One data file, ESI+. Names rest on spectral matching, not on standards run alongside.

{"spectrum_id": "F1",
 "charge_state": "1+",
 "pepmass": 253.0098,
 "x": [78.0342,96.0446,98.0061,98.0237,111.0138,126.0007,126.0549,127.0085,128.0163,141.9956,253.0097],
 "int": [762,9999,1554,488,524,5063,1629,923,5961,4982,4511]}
Likely formula C10H8N2O2S2 ([M+H]+, ion C10H9N2O2S2+). Likely class: Pyridines and derivatives. (p = 0.94). Elutes at 1.0 min.
Peaks: 253.0097 precursor | 141.9956 C5H4NO2S+ | 128.0163 C5H6NOS+ | 126.0007 C5H4NOS+ | 98.0237 C4H4NO2+ | 98.0061 C4H4NS+ | 96.0446 C5H6NO+ | 78.0342 C5H4N+
Chance of each structure for C10H8N2O2S2 [M+H]+: Dipyrithione, [O-][n+]1ccccc1SSc1cccc[n+]1[O-]: 0.30 | [O-][n+]1cccc(SSc2cccc[n+]2[O-])c1: 0.08 | 2-[(3-hydroxy-2-pyridinyl)disulfanyl]pyridin-3-ol, Oc1cccnc1SSc1ncccc1O: 0.05 | other: 0.57

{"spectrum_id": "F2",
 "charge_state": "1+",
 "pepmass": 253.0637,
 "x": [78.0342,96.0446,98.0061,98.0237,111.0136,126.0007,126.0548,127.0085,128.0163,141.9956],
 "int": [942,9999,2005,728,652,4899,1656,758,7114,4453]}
Ion C11H13N2O3S+; neutral C11H12N2O3S, RDBE 7; structure open. Elutes at 1.0 min.
Peaks: 141.9956 C5H4NO2S+ | 128.0163 C5H6NOS+ | 126.0548 C6H8NO2+ | 126.0007 C5H4NOS+ | 98.0237 C4H4NO2+ | 98.0061 C4H4NS+ | 96.0446 C5H6NO+ | 78.0342 C5H4N+

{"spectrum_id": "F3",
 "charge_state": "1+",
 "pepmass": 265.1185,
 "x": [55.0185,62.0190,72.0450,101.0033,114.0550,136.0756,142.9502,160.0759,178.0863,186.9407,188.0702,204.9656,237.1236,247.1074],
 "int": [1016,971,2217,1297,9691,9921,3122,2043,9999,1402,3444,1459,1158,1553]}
[M+H]+ of C13H16N2O4. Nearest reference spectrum N-gamma-Acetyl-N-2-formyl-5-methoxykynurenamine, COc1ccc(NC=O)c(C(=O)CCNC(C)=O)c1; the fit is partial, so an isomer is as likely. Compound class: Organic oxygen compounds / Organooxygen compounds. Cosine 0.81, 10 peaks. Elutes at 1.4 min.
Peaks: 247.1074 C13H15N2O3+ | 237.1236 C12H17N2O3+ | 188.0702 C11H10NO2+ | 178.0863 C10H12NO2+ | 160.0759 C10H10NO+ | 136.0756 C8H10NO+ | 114.0550 C5H8NO2+ | 72.0450 C3H6NO+ | 55.0185 C3H3O+

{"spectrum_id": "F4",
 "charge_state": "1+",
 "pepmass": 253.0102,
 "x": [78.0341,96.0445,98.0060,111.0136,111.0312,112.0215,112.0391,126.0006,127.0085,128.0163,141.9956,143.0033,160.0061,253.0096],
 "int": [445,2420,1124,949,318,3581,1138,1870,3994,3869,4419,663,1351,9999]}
Ion formula C10H9N2O2S2+; adduct and structure open. Likely class: Pyridines and derivatives. (p = 1.00). Elutes at 1.4 min.
Peaks: 253.0096 precursor | 143.0033 C5H5NO2S+• | 141.9956 C5H4NO2S+ | 128.0163 C5H6NOS+ | 127.0085 C5H5NOS+• | 126.0006 C5H4NOS+ | 112.0391 C5H6NO2+ | 112.0215 C5H6NS+ | 111.0136 C5H5NS+• | 98.0060 C4H4NS+ | 96.0445 C5H6NO+ | 78.0341 C5H4N+

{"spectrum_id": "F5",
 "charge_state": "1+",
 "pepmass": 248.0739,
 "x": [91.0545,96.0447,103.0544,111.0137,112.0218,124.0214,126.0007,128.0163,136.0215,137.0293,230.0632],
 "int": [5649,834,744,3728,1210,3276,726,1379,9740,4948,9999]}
Likely formula C13H13NO2S ([M+H]+, ion C13H14NO2S+). (p = 0.91). Elutes at 1.5 min.
Peaks: 230.0632 C13H12NOS+ | 137.0293 C7H7NS+• | 136.0215 C7H6NS+ | 128.0163 C5H6NOS+ | 126.0007 C5H4NOS+ | 124.0214 C6H6NS+ | 112.0218 C5H6NS+ | 111.0137 C5H5NS+• | 103.0544 C8H7+ | 96.0447 C5H6NO+ | 91.0545 C7H7+
Chance of each structure for C13H13NO2S [M+H]+: 1-oxido-2-(2-phenoxyethylsulfanyl)pyridin-1-ium, [O-][n+]1ccccc1SCCOc1ccccc1: 0.21 | 2-(1-oxidopyridin-1-ium-2-yl)sulfanyl-1-phenylethanol, [O-][n+]1ccccc1SCC(O)c1ccccc1: 0.18 | other: 0.61

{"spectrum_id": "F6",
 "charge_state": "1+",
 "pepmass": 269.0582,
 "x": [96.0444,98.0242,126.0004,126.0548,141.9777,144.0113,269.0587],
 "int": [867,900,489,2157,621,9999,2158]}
Likely formula C11H12N2O4S ([M+H]+, ion C11H13N2O4S+). Likely class: Pyridines and derivatives. (p = 0.94). Elutes at 1.6 min.
Peaks: 269.0587 precursor | 144.0113 C5H6NO2S+ | 126.0548 C6H8NO2+ | 126.0004 C5H4NOS+ | 98.0242 C4H4NO2+ | 96.0444 C5H6NO+

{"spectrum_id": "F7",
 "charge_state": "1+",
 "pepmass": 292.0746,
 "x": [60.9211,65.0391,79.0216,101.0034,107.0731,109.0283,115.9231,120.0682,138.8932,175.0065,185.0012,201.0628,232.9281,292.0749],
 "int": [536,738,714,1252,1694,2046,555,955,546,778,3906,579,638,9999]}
Likely formula C13H13N3O3S ([M+H]+, ion C13H14N3O3S+). (p = 0.95). Elutes at 1.6 min.
Peaks: 292.0749 precursor | 185.0012 C6H5N2O3S+ | 120.0682 C7H8N2+• | 109.0283 C6H5O2+ | 107.0731 C7H9N+• | 79.0216 C2H7OS+ | 65.0391 C5H5+
Chance of each structure for C13H13N3O3S [M+H]+: 4-[(4-amino-3-methylphenyl)diazenyl]benzenesulfonic acid, Cc1cc(N=Nc2ccc(S(=O)(=O)O)cc2)ccc1N: 0.06 | 3-[(4-amino-3-methylphenyl)diazenyl]benzenesulfonic acid, Cc1cc(N=Nc2cccc(S(=O)(=O)O)c2)ccc1N: 0.06 | 4-[(4-amino-2-methylphenyl)diazenyl]benzenesulfonic acid, Cc1cc(N)ccc1N=Nc1ccc(S(=O)(=O)O)cc1: 0.03 | other: 0.85

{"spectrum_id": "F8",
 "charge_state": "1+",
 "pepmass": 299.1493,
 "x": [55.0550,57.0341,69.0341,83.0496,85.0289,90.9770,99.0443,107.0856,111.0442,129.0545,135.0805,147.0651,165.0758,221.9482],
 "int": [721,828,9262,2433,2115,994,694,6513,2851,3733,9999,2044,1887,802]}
Likely formula C15H22O6 ([M+H]+, ion C15H23O6+). (p = 0.98). Elutes at 1.7 min.
Peaks: 165.0758 C6H13O5+ | 147.0651 C6H11O4+ | 135.0805 C9H11O+ | 129.0545 C6H9O3+ | 111.0442 C6H7O2+ | 107.0856 C8H11+ | 99.0443 C5H7O2+ | 85.0289 C4H5O2+ | 83.0496 C5H7O+ | 69.0341 C4H5O+ | 57.0341 C3H5O+ | 55.0550 C4H7+
Chance of each structure for C15H22O6 [M+H]+: Cc1ccc(C2OCC(O)C(C(O)C(O)CO)O2)cc1C: 0.14 | Cc1ccc(C2OC(CO)C(O)C(C(O)CO)O2)cc1C: 0.11 | Cc1ccc(C2OCC(O)C(C(O)C(O)CO)O2)c(C)c1: 0.05 | other: 0.70

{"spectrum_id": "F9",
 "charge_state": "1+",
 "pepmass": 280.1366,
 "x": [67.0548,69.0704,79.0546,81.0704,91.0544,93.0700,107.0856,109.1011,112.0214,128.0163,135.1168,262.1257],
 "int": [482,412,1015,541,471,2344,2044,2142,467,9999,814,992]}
Ion formula probably C15H22NO2S+. This ion alone may not settle the call. (p = 0.81). Elutes at 2.4 min.
Peaks: 262.1257 C15H20NOS+ | 135.1168 C10H15+ | 128.0163 C5H6NOS+ | 112.0214 C5H6NS+ | 109.1011 C8H13+ | 107.0856 C8H11+ | 93.0700 C7H9+ | 91.0544 C7H7+ | 81.0704 C6H9+ | 79.0546 C6H7+ | 69.0704 C5H9+ | 67.0548 C5H7+

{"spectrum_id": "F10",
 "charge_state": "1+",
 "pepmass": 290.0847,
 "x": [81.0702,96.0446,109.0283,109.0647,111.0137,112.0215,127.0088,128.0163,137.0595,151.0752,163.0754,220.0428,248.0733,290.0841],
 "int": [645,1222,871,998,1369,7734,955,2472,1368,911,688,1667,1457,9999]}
Likely formula C15H15NO3S ([M+H]+, ion C15H16NO3S+). (p = 0.83). Elutes at 2.4 min.
Peaks: 290.0841 precursor | 248.0733 C13H14NO2S+ | 220.0428 C11H10NO2S+ | 163.0754 C10H11O2+ | 151.0752 C9H11O2+ | 137.0595 C8H9O2+ | 128.0163 C5H6NOS+ | 127.0088 C5H5NOS+• | 112.0215 C5H6NS+ | 111.0137 C5H5NS+• | 109.0647 C7H9O+ | 109.0283 C6H5O2+ | 96.0446 C5H6NO+ | 81.0702 C6H9+

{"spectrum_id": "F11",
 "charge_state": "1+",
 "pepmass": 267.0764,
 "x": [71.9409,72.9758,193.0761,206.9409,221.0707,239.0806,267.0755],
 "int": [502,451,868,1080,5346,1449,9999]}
Likely formula C15H10N2O3 ([M+H]+, ion C15H11N2O3+). (p = 0.87). Elutes at 2.5 min.
Peaks: 267.0755 precursor | 239.0806 C14H11N2O2+ | 221.0707 C14H9N2O+ | 193.0761 C13H9N2+

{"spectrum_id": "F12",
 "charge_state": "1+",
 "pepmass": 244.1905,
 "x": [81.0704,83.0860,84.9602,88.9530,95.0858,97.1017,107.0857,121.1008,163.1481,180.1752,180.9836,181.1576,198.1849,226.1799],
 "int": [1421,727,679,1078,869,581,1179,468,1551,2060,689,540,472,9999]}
Likely formula C13H25NO3 ([M+H]+, ion C13H26NO3+). Likely class: Fatty Acyls. (p = 0.95). Elutes at 2.7 min.
Peaks: 226.1799 C13H24NO2+ | 198.1849 C12H24NO+ | 181.1576 C12H21O+ | 180.1752 C12H22N+ | 163.1481 C12H19+ | 121.1008 C9H13+ | 107.0857 C8H11+ | 97.1017 C7H13+ | 95.0858 C7H11+ | 83.0860 C6H11+ | 81.0704 C6H9+
Chance of each structure for C13H25NO3 [M+H]+: 13-amino-13-oxotridecanoic acid, NC(=O)CCCCCCCCCCCC(=O)O (in silico): 0.21 | other: 0.79

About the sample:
MS platform: LTQ Orbitrap
Preparation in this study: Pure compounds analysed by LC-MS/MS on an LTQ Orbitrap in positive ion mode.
Study design: A set of pure natural compounds isolated from various plant species by a company, run as standards for MS/MS spectral library building. No experimental comparison is designed.
Run details: method: LTQ Orbitrap, positive mode; material: pure plant-isolated natural compound; run type: standard
Study: MSMS-Chooser-[PF078-Stds-01]
Keywords: Natural produtcs, Plant isolated compounds, Pure compounds
